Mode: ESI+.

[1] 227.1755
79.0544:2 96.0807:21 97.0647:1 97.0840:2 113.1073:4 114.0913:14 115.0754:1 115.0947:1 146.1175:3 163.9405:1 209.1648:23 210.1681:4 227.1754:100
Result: Ion formula C12H23N2O2+; adduct and structure open. Estimated probability 0.99. Observed at 0.8 min.

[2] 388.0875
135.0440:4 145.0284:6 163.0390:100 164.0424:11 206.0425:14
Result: Fragment formulas: 163.0390 C9H7O3+, 145.0284 C9H5O2+. Ion formula C15H18NO11+; adduct and structure open. Estimated probability 0.97. Observed at 1.0 min.
Structure candidates for C15H14O11 [M+NH4]+, most likely first: 2-O-Caffeoylhydroxycitric acid, O=C(O)CC(O)(C(=O)O)C(OC(=O)C=Cc1ccc(O)c(O)c1)C(=O)O: 12%; not listed: 88%

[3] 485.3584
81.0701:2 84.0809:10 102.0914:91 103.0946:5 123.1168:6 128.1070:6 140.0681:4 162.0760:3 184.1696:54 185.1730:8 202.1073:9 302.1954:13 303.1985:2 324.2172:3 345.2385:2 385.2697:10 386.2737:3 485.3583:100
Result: Main product ions: 184.1696 C11H22NO+, 102.0914 C5H12NO+. Likely formula C26H48N2O6 ([M+H]+, ion C26H49N2O6+). Estimated probability 0.97. Observed at 1.2 min.
Structure candidates for C26H48N2O6 [M+H]+, most likely first: CC1(C)CC(OC(=O)CCC(=O)OC2CC(C)(C)N(CCO)C(C)(C)C2)CC(C)(C)N1CCO: 49%; CCON1C(C)(C)CC(OC(=O)CCC(=O)OC2CC(C)(C)N(OCC)C(C)(C)C2)CC1(C)C: 5%; not listed: 46%

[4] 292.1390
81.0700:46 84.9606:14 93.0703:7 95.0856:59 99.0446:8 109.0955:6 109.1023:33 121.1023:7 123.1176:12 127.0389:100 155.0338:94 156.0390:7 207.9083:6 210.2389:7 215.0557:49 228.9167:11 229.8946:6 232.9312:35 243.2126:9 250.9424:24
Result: Fragment formulas: 215.0557 C9H11O6+, 155.0338 C7H7O4+, 127.0389 C6H7O3+, 99.0446 C5H7O2+, 95.0856 C7H11+, 81.0700 C6H9+. Likely formula C12H18O7 ([M+NH4]+, ion C12H22NO7+). Estimated probability 0.96. Observed at 1.3 min.

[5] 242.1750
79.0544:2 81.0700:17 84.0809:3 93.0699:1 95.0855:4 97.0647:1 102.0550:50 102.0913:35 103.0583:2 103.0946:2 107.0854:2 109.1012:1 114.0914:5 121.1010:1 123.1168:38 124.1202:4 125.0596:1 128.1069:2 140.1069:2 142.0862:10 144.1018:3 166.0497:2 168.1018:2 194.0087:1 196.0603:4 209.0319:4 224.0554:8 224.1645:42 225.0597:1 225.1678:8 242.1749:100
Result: Likely formula C13H23NO3 ([M+H]+, ion C13H24NO3+). Estimated probability 0.88. Observed at 1.7 min.

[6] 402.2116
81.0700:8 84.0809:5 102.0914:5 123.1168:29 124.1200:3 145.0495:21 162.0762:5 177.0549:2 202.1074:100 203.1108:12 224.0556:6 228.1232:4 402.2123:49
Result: Peaks explained: 202.1074 C9H16NO4+, 145.0495 C6H9O4+, 81.0700 C6H9+. Likely formula C19H31NO8 ([M+H]+, ion C19H32NO8+). Class: Carboxylic acids and derivatives. Estimated probability 0.98. Observed at 1.8 min.
Structure candidates for C19H31NO8 [M+H]+, most likely first: CC1(C)CC(OC(=O)CCC(=O)O)CC(C)(C)N1CCOC(=O)CCC(=O)O (in silico): 22%; not listed: 78%

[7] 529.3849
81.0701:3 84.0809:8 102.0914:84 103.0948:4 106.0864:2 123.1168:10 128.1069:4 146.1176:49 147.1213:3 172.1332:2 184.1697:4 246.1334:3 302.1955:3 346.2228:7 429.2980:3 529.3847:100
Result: Fragment formulas: 146.1176 C7H16NO2+, 102.0914 C5H12NO+. Likely formula C28H52N2O7 ([M+H]+, ion C28H53N2O7+). Estimated probability 0.94. Observed at 1.8 min.

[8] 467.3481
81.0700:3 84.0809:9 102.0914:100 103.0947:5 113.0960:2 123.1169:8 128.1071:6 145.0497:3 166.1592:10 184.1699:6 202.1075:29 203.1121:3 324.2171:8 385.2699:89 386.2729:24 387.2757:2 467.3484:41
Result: Ion formula C26H47N2O5+; adduct and structure open. Another ion of the same compound would help confirm this. Estimated probability 0.93. Observed at 1.8 min.

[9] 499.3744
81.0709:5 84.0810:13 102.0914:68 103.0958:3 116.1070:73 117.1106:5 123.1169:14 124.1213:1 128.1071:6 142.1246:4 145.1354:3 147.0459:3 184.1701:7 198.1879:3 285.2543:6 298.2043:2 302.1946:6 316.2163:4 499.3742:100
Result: Likely formula C27H50N2O6 ([M+H]+, ion C27H51N2O6+). Estimated probability 0.97. Observed at 1.9 min.

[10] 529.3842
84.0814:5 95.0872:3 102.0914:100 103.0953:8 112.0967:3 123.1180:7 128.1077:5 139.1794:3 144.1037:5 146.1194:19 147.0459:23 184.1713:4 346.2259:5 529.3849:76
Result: Unassigned. Observed at 1.9 min.

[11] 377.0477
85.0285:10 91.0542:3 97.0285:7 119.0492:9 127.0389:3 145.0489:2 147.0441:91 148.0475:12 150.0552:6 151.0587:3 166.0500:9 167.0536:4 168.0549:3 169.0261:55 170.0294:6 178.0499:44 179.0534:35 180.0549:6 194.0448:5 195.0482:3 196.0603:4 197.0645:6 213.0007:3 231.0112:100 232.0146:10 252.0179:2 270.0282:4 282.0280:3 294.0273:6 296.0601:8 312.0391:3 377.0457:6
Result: Likely formula C15H14O10 ([M+Na]+, ion C15H14NaO10+). Estimated probability 1.00. Observed at 1.9 min.
Structure candidates for C15H14O10 [M+Na]+, most likely first: O=C(O)CC(O)(C(=O)O)C(OC(=O)C=Cc1ccc(O)cc1)C(=O)O: 44%; not listed: 56%

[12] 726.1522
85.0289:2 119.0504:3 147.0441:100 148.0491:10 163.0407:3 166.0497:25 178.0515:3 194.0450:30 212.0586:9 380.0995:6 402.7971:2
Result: Likely formula C15H14O10 ([2M+NH4]+, ion C30H32NO20+). Another ion of the same compound would help confirm this. Estimated probability 0.91. Observed at 2.0 min.

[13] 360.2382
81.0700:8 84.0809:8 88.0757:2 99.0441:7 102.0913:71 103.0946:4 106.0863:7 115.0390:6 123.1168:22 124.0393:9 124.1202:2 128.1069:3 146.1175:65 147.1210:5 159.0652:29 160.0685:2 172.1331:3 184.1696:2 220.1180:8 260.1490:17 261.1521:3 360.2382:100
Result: Likely formula C18H33NO6 ([M+H]+, ion C18H34NO6+). Estimated probability 0.97. Observed at 2.0 min.
Structure candidates for C18H33NO6 [M+H]+, most likely first: COC(=O)CCC(=O)OC1CC(C)(C)N(OCC(C)(C)O)C(C)(C)C1: 4%; CC(C)(O)CON1C(C)(C)CC(OC(=O)CCCC(=O)O)CC1(C)C: 3%; CC1(C)CC(O)CC(C)(C)N1CCOCCOC(=O)CCCC(=O)O (in silico): 3%; not listed: 90%

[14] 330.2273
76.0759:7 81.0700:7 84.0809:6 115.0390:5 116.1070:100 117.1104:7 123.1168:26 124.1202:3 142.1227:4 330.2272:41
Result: Likely formula C17H31NO5 ([M+H]+, ion C17H32NO5+). Estimated probability 0.97. Observed at 2.1 min.
Structure candidates for C17H31NO5 [M+H]+, most likely first: COCCN1C(C)(C)CC(OC(=O)CCCC(=O)O)CC1(C)C (in silico): 9%; COCCN1C(C)(C)CC(OC(=O)CCC(=O)OC)CC1(C)C (in silico): 6%; not listed: 85%

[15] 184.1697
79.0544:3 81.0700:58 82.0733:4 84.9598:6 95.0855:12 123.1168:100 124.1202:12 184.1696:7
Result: Ion formula C11H22NO+; adduct and structure open. Estimated probability 0.99. Observed at 2.2 min.

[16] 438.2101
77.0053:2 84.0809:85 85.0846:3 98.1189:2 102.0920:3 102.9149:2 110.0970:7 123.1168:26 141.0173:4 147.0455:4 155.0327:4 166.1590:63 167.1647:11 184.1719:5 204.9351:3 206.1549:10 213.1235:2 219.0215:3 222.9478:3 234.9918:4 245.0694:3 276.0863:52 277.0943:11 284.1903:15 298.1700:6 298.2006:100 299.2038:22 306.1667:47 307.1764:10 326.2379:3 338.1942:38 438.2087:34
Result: Likely formula C20H33NO8 ([M+Na]+, ion C20H33NNaO8+). Estimated probability 0.96. Observed at 2.2 min.

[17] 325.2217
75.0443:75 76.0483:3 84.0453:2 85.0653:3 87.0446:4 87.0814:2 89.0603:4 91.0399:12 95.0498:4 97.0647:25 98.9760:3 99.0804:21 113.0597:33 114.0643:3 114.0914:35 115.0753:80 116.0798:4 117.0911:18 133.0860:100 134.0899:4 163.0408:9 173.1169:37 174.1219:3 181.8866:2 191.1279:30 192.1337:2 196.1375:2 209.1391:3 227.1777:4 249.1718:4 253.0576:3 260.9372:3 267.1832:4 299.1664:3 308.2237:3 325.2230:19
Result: Fragments: 191.1279 C9H19O4+, 173.1169 C9H17O3+, 133.0860 C6H13O3+, 115.0753 C6H11O2+, 113.0597 C6H9O2+, 75.0443 C3H7O2+. Likely formula C15H32O7 ([M+H]+, ion C15H33O7+). Estimated probability 0.95. Observed at 2.3 min.
Structure candidates for C15H32O7 [M+H]+, most likely first: CC(O)COCC(COCC(C)OCC(C)O)OCC(C)O: 12%; CC(O)COC(C)COCC(O)COC(C)COC(C)CO: 5%; not listed: 83%

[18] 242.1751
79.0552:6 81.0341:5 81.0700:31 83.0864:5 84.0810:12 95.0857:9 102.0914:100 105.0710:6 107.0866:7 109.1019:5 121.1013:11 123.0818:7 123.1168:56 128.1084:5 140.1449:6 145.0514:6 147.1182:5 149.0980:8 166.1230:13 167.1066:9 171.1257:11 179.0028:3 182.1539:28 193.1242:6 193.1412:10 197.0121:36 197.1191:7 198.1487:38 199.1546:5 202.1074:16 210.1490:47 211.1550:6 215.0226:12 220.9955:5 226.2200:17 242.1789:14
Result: Ion formula C13H24NO3+; adduct and structure open. Estimated probability 0.96. Observed at 2.5 min.

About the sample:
Species: Zea mays with Bacillus subtilis
Mass spectrometer: Q-Exactive
Preparation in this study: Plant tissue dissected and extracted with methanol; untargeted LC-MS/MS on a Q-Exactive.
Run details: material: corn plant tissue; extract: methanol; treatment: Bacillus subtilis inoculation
Project: Corn-Bacillus Interaction V
